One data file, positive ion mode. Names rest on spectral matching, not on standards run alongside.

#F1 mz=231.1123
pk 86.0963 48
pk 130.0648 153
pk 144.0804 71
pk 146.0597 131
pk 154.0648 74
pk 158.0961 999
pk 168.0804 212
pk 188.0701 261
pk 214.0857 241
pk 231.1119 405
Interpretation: [M+H]+, C13H14N2O2, CC1NC(C(=O)O)Cc2c1[nH]c1ccccc21, Tetrahydroharman-3-carboxylic acid [level 2]. Eluted at 1.6 min.
Annotated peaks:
231.1119 C13H15N2O2+ (precursor)
214.0857 C13H12NO2+ (loss of NH3)
188.0701 C11H10NO2+ (loss of C2H5N)
168.0804 C12H10N+ (loss of CH5NO2)
158.0961 C11H12N+ (loss of C2H3NO2)
154.0648 C11H8N+ (loss of C2H7NO2)
146.0597 C9H8NO+ (loss of C4H7NO)
144.0804 C10H10N+ (loss of C3H5NO2)
130.0648 C9H8N+ indolylmethyl (quinolinium)

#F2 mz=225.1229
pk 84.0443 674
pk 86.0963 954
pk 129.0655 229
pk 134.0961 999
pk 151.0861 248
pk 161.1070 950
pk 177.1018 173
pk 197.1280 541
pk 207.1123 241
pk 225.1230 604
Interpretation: Composition C11H17N2O3+; not identified further. Likely class: Carboxylic acids and derivatives. Eluted at 1.1 min.
Annotated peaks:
225.1230 C11H17N2O3+ (precursor)
207.1123 C11H15N2O2+ (loss of H2O)
197.1280 C10H17N2O2+ (loss of CO)
177.1018 C10H13N2O+ (loss of CH4O2)
161.1070 C10H13N2+ (loss of CH2O2 + H2O)
151.0861 C8H11N2O+ (loss of C3H6O2)
134.0961 C9H12N+ (loss of C2H5NO3)
129.0655 C5H9N2O2+ (loss of C6H8O)
86.0963 C5H12N+
84.0443 C4H6NO+

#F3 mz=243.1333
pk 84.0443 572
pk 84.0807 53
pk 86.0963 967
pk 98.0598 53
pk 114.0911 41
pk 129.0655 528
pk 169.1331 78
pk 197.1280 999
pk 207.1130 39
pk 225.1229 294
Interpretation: Likely formula C11H18N2O4 ([M+H]+, ion C11H19N2O4+). Likely class: Carboxylic acids and derivatives. Eluted at 1.4 min.
Annotated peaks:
225.1229 C11H17N2O3+ (loss of H2O)
197.1280 C10H17N2O2+ (loss of CH2O2)
169.1331 C9H17N2O+ (loss of C2H2O3)
129.0655 C5H9N2O2+
114.0911 C6H12NO+
98.0598 C5H8NO+
86.0963 C5H12N+
84.0807 C5H10N+
84.0443 C4H6NO+
Candidates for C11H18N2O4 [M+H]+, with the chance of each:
3-(5-butan-2-yl-3,6-dioxopiperazin-2-yl)propanoic acid, CCC(C)C1NC(=O)C(CCC(=O)O)NC1=O (0.07)
PyroglutamylIsoleucine, CCC(C)C(NC(=O)C1CCC(=O)N1)C(=O)O (0.06)
Pyroglutamylleucine, CC(C)CC(NC(=O)C1CCC(=O)N1)C(=O)O (0.05)
not listed (0.82)

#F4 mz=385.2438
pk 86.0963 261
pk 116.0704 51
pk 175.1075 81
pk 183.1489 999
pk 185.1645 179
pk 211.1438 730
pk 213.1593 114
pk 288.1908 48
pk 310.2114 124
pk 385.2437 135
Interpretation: Likely formula C18H32N4O5 ([M+H]+, ion C18H33N4O5+). Likely class: Polypeptides. Eluted at 2.0 min.
Annotated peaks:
385.2437 C18H33N4O5+ (precursor)
310.2114 C16H28N3O3+ (loss of C2H5NO2)
288.1908 C13H26N3O4+ (loss of C5H7NO)
213.1593 C11H21N2O2+
211.1438 C11H19N2O2+
185.1645 C10H21N2O+
183.1489 C10H19N2O+
175.1075 C7H15N2O3+
116.0704 C5H10NO2+
86.0963 C5H12N+
Candidates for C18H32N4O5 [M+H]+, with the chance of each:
CCC(C)C(NC(=O)C1CCCN1)C(=O)NC(C(=O)NCC(=O)O)C(C)C (in silico) (0.08)
CC(C)CC(NC(=O)C1CCCN1)C(=O)NC(C(=O)NCC(=O)O)C(C)C (in silico) (0.07)
not listed (0.85)

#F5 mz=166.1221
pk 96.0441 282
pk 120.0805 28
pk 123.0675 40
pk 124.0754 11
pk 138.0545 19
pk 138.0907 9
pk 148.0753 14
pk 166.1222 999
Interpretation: Composition C10H16NO+; not identified further. Eluted at 1.6 min.
Annotated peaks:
166.1222 C10H16NO+ (precursor)
123.0675 C7H9NO+•
120.0805 C8H10N+ (loss of C2H6O)
96.0441 C5H6NO+ (loss of C5H10)

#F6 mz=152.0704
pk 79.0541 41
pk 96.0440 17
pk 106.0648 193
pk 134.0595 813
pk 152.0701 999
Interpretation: Likely formula C8H9NO2 ([M+H]+, ion C8H10NO2+). Eluted at 2.0 min.
Annotated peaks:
152.0701 C8H10NO2+ (precursor)
134.0595 C8H8NO+ (loss of H2O)
106.0648 C7H8N+ (loss of CH2O2)
79.0541 C6H7+ (loss of C2H3NO2)

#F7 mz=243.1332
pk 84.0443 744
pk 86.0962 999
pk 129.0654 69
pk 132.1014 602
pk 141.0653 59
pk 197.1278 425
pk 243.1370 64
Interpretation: Composition C11H19N2O4+; not identified further. Likely class: Carboxylic acids and derivatives. Eluted at 1.8 min.
Annotated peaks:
197.1278 C10H17N2O2+ (loss of CH2O2)
141.0653 C6H9N2O2+
132.1014 C6H14NO2+
129.0654 C5H9N2O2+
86.0962 C5H12N+
84.0443 C4H6NO+

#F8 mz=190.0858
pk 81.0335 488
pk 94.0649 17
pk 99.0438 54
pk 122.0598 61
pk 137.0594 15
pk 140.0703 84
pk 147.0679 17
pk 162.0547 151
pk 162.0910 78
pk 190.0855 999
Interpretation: Composition C11H12NO2+; not identified further. Eluted at 1.1 min.
Annotated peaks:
190.0855 C11H12NO2+ (precursor)
162.0910 C10H12NO+ (loss of CO)
162.0547 C9H8NO2+ (loss of C2H4)
140.0703 C7H10NO2+ (loss of C4H2)
122.0598 C7H8NO+ (loss of C4H4O)
99.0438 C5H7O2+ (loss of C6H5N)
81.0335 C5H5O+

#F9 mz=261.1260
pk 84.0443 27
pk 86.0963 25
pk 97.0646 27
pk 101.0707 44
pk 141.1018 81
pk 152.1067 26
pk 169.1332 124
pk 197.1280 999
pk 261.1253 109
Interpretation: Likely formula C11H20N2O3S ([M+H]+, ion C11H21N2O3S+). Eluted at 1.1 min.
Annotated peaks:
261.1253 C11H21N2O3S+ (precursor)
197.1280 C10H17N2O2+ (loss of CH4OS)
169.1332 C9H17N2O+ (loss of C2H4O2S)
141.1018 C7H13N2O+
101.0707 C4H9N2O+

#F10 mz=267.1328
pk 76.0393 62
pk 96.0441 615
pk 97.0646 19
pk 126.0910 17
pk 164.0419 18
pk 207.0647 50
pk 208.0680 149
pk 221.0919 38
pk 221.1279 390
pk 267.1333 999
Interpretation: Likely formula C13H18N2O4 ([M+H]+, ion C13H19N2O4+). Likely class: Carboxylic acids and derivatives. Eluted at 1.3 min.
Annotated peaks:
267.1333 C13H19N2O4+ (precursor)
221.1279 C12H17N2O2+ (loss of CH2O2)
221.0919 C11H13N2O3+ (loss of C2H6O)
207.0647 C11H11O4+ (loss of C2H8N2)
96.0441 C5H6NO+
76.0393 C2H6NO2+

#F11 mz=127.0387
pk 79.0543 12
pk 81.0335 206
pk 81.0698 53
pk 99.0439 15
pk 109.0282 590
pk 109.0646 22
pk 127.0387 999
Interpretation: Composition C6H7O3+; not identified further. Eluted at 1.2 min.
Annotated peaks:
127.0387 C6H7O3+ (precursor)
109.0282 C6H5O2+ (loss of H2O)
81.0335 C5H5O+ (loss of CH2O2)

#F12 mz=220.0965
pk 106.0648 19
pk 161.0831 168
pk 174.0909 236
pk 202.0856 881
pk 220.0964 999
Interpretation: Composition C12H14NO3+; not identified further. Eluted at 1.5 min.
Annotated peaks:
220.0964 C12H14NO3+ (precursor)
202.0856 C12H12NO2+ (loss of H2O)
174.0909 C11H12NO+ (loss of CH2O2)
161.0831 C10H11NO+•

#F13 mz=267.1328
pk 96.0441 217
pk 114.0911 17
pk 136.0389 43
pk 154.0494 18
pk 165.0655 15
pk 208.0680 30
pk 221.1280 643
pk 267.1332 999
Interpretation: Likely formula C13H18N2O4 ([M+H]+, ion C13H19N2O4+). Eluted at 1.5 min.
Annotated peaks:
267.1332 C13H19N2O4+ (precursor)
221.1280 C12H17N2O2+ (loss of CH2O2)
136.0389 C7H6NO2+
96.0441 C5H6NO+
Candidates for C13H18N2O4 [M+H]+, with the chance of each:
4-methyl-2-[(2-pyridin-3-yloxyacetyl)amino]pentanoic acid, CC(C)CC(NC(=O)COc1cccnc1)C(=O)O (0.24)
not listed (0.76)

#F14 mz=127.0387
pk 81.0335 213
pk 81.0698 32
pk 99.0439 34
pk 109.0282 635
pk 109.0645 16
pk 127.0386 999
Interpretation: Composition C6H7O3+; not identified further. Eluted at 1.3 min.
Annotated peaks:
127.0386 C6H7O3+ (precursor)
109.0282 C6H5O2+ (loss of H2O)
99.0439 C5H7O2+ (loss of CO)
81.0335 C5H5O+ (loss of CH2O2)

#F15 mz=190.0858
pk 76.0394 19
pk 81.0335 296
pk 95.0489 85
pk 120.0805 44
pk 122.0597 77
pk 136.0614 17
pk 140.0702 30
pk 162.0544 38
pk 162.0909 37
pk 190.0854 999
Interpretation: Composition C11H12NO2+; not identified further. Eluted at 1.3 min.
Annotated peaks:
190.0854 C11H12NO2+ (precursor)
162.0909 C10H12NO+ (loss of CO)
162.0544 C9H8NO2+ (loss of C2H4)
140.0702 C7H10NO2+ (loss of C4H2)
122.0597 C7H8NO+ (loss of C4H4O)
120.0805 C8H10N+ (loss of C3H2O2)
95.0489 C6H7O+ (loss of C5H5NO)
81.0335 C5H5O+
76.0394 C2H6NO2+

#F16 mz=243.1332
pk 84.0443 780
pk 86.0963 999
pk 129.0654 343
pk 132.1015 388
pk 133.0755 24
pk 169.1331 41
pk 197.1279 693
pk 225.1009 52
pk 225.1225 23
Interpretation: Likely formula C11H18N2O4 ([M+H]+, ion C11H19N2O4+). Likely class: Carboxylic acids and derivatives. Eluted at 1.7 min.
Annotated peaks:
197.1279 C10H17N2O2+ (loss of CH2O2)
169.1331 C9H17N2O+ (loss of C2H2O3)
132.1015 C6H14NO2+
129.0654 C5H9N2O2+
86.0963 C5H12N+
84.0443 C4H6NO+
Candidates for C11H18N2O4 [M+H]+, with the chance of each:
3-(5-butan-2-yl-3,6-dioxopiperazin-2-yl)propanoic acid, CCC(C)C1NC(=O)C(CCC(=O)O)NC1=O (0.07)
PyroglutamylIsoleucine, CCC(C)C(NC(=O)C1CCC(=O)N1)C(=O)O (0.06)
Pyroglutamylleucine, CC(C)CC(NC(=O)C1CCC(=O)N1)C(=O)O (0.05)
not listed (0.82)

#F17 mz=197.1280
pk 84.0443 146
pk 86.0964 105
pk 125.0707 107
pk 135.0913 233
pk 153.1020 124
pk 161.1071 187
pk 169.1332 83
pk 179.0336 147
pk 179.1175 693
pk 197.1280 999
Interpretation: Composition C10H17N2O2+; not identified further. Eluted at 1.2 min.
Annotated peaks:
197.1280 C10H17N2O2+ (precursor)
179.1175 C10H15N2O+ (loss of H2O)
169.1332 C9H17N2O+ (loss of CO)
161.1071 C10H13N2+ (loss of 2 H2O)
153.1020 C8H13N2O+ (loss of C2H4O)
135.0913 C8H11N2+ (loss of C2H6O2)
125.0707 C6H9N2O+ (loss of C4H8O)
86.0964 C5H12N+
84.0443 C4H6NO+

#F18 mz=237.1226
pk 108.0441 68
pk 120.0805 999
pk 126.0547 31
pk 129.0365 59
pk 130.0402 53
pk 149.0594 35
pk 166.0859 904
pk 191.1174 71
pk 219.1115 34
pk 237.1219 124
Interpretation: Likely formula C12H16N2O3 ([M+H]+, ion C12H17N2O3+). Likely class: Carboxylic acids and derivatives. Eluted at 1.4 min.
Annotated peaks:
237.1219 C12H17N2O3+ (precursor)
191.1174 C11H15N2O+ (loss of CH2O2)
166.0859 C9H12NO2+ (loss of C3H5NO)
120.0805 C8H10N+
108.0441 C6H6NO+
Candidates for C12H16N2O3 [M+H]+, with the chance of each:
Ala-phe, CC(N)C(=O)NC(Cc1ccccc1)C(=O)O (0.30)
not listed (0.70)

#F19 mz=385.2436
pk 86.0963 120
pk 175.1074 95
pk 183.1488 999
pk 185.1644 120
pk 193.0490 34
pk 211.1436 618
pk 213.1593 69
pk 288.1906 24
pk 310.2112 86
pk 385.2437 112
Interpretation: Likely formula C18H32N4O5 ([M+H]+, ion C18H33N4O5+). Likely class: Polypeptides. Eluted at 1.7 min.
Annotated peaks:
385.2437 C18H33N4O5+ (precursor)
310.2112 C16H28N3O3+ (loss of C2H5NO2)
213.1593 C11H21N2O2+
211.1436 C11H19N2O2+
185.1644 C10H21N2O+
183.1488 C10H19N2O+
175.1074 C7H15N2O3+
86.0963 C5H12N+
Candidates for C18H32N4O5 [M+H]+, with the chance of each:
CCC(C)C(NC(=O)C1CCCN1)C(=O)NC(C(=O)NCC(=O)O)C(C)C (in silico) (0.08)
CC(C)CC(NC(=O)C1CCCN1)C(=O)NC(C(=O)NCC(=O)O)C(C)C (in silico) (0.07)
not listed (0.85)

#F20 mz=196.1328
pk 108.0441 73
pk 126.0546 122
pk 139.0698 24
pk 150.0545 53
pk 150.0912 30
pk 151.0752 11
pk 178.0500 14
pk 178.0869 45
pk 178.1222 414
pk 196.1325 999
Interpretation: Composition C11H18NO2+; not identified further. Eluted at 1.5 min.
Annotated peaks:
196.1325 C11H18NO2+ (precursor)
178.1222 C11H16NO+ (loss of H2O)
150.0912 C9H12NO+ (loss of C2H6O)
126.0546 C6H8NO2+ (loss of C5H10)
108.0441 C6H6NO+ (loss of C5H12O)

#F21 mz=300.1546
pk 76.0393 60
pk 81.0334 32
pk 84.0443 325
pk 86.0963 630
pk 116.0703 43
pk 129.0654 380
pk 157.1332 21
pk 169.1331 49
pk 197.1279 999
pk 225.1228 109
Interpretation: Tentative composition C13H22N3O5+. Eluted at 1.4 min.
Annotated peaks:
225.1228 C11H17N2O3+ (loss of C2H5NO2)
197.1279 C10H17N2O2+
169.1331 C9H17N2O+
129.0654 C5H9N2O2+
116.0703 C5H10NO2+
86.0963 C5H12N+
84.0443 C4H6NO+
76.0393 C2H6NO2+

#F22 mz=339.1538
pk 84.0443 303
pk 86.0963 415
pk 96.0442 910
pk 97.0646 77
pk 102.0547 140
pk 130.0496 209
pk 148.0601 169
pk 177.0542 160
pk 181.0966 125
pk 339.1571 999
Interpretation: Unknown. Eluted at 1.7 min.

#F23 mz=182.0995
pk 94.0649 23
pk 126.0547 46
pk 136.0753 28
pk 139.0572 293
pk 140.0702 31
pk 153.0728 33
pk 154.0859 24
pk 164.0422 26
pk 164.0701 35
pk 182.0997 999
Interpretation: Composition C10H16NS+; not identified further. Eluted at 1.8 min.
Annotated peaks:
182.0997 C10H16NS+ (precursor)
153.0728 C9H13S+ (loss of CH3N)
139.0572 C8H11S+ (loss of C2H5N)
94.0649 C6H8N+ (loss of C4H8S)

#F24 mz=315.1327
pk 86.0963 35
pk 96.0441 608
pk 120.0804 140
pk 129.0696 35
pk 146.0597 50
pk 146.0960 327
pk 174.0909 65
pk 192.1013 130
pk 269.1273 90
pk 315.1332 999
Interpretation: Composition C17H19N2O4+; not identified further. Likely class: Carboxylic acids and derivatives. Eluted at 1.8 min.
Annotated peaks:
315.1332 C17H19N2O4+ (precursor)
269.1273 C16H17N2O2+ (loss of CH2O2)
192.1013 C11H14NO2+
174.0909 C11H12NO+
146.0960 C10H12N+
146.0597 C9H8NO+
129.0696 C10H9+
120.0804 C8H10N+
96.0441 C5H6NO+
86.0963 C5H12N+
Candidates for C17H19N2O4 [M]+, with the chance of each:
CC(C(=O)NC(Cc1ccccc1)C(=O)O)[n+]1cccc(O)c1 (in silico) (0.22)
not listed (0.78)

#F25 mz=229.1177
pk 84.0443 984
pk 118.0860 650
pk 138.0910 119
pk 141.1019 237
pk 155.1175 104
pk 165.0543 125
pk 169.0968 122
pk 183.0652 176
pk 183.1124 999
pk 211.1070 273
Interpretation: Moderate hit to Pyroglutamylvaline, CC(C)C(NC(=O)C1CCC(=O)N1)C(=O)O; C10H16N2O4 as [M+H]+. The formula is firmer than the structure. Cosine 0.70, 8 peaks. Eluted at 1.3 min.
Annotated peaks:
211.1070 C10H15N2O3+ (loss of H2O)
183.1124 C9H15N2O2+ (loss of CH2O2)
155.1175 C8H15N2O+ (loss of C2H2O3)
138.0910 C8H12NO+ (loss of C2H5NO3)
118.0860 C5H12NO2+
84.0443 C4H6NO+

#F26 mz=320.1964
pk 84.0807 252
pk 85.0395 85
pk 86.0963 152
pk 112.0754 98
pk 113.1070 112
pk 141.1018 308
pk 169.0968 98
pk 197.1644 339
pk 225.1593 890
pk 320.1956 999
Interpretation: Composition C17H26N3O3+; not identified further. Eluted at 1.5 min.
Annotated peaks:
320.1956 C17H26N3O3+ (precursor)
225.1593 C12H21N2O2+ (loss of C5H5NO)
197.1644 C11H21N2O+
169.0968 C8H13N2O2+
141.1018 C7H13N2O+
113.1070 C6H13N2+
112.0754 C6H10NO+
86.0963 C5H12N+
85.0395 C3H5N2O+
84.0807 C5H10N+

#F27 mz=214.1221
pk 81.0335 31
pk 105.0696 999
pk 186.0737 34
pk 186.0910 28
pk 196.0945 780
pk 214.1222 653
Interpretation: Composition C14H16NO+; not identified further. Eluted at 2.0 min.
Annotated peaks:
214.1222 C14H16NO+ (precursor)
105.0696 C8H9+

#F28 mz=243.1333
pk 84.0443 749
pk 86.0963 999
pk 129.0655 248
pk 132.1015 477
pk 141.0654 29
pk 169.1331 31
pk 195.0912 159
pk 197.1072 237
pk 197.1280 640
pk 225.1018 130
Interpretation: Likely formula C11H18N2O4 ([M+H]+, ion C11H19N2O4+). Likely class: Carboxylic acids and derivatives. Eluted at 1.9 min.
Annotated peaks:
197.1280 C10H17N2O2+ (loss of CH2O2)
132.1015 C6H14NO2+
129.0655 C5H9N2O2+
86.0963 C5H12N+
84.0443 C4H6NO+
Candidates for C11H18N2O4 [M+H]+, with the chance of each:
3-(5-butan-2-yl-3,6-dioxopiperazin-2-yl)propanoic acid, CCC(C)C1NC(=O)C(CCC(=O)O)NC1=O (0.07)
PyroglutamylIsoleucine, CCC(C)C(NC(=O)C1CCC(=O)N1)C(=O)O (0.06)
Pyroglutamylleucine, CC(C)CC(NC(=O)C1CCC(=O)N1)C(=O)O (0.05)
not listed (0.82)

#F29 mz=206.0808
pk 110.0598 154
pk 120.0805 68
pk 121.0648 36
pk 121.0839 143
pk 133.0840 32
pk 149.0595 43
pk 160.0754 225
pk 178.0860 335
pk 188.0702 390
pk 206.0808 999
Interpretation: Likely formula C11H11NO3 ([M+H]+, ion C11H12NO3+). Eluted at 1.3 min.
Annotated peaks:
206.0808 C11H12NO3+ (precursor)
188.0702 C11H10NO2+ (loss of H2O)
178.0860 C10H12NO2+ (loss of CO)
160.0754 C10H10NO+ (loss of CH2O2)
149.0595 C9H9O2+ (loss of C2H3NO)
121.0648 C8H9O+ (loss of C3H3NO2)
120.0805 C8H10N+ (loss of C3H2O3)
110.0598 C6H8NO+ (loss of C5H4O2)

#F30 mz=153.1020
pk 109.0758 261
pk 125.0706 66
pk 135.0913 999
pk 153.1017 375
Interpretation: Composition C8H13N2O+; not identified further. Eluted at 1.2 min.
Annotated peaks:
153.1017 C8H13N2O+ (precursor)
135.0913 C8H11N2+ (loss of H2O)
125.0706 C6H9N2O+ (loss of C2H4)
109.0758 C6H9N2+ (loss of C2H4O)

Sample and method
Mass spectrometer: Q Exactive
Preparation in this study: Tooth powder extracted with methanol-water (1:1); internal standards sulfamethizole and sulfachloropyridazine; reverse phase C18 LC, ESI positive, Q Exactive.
Run type: standard
Method: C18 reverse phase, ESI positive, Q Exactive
Material: coffee stain extract
Extract: methanol-water (1:1)
Title: phase2 1000 teeth
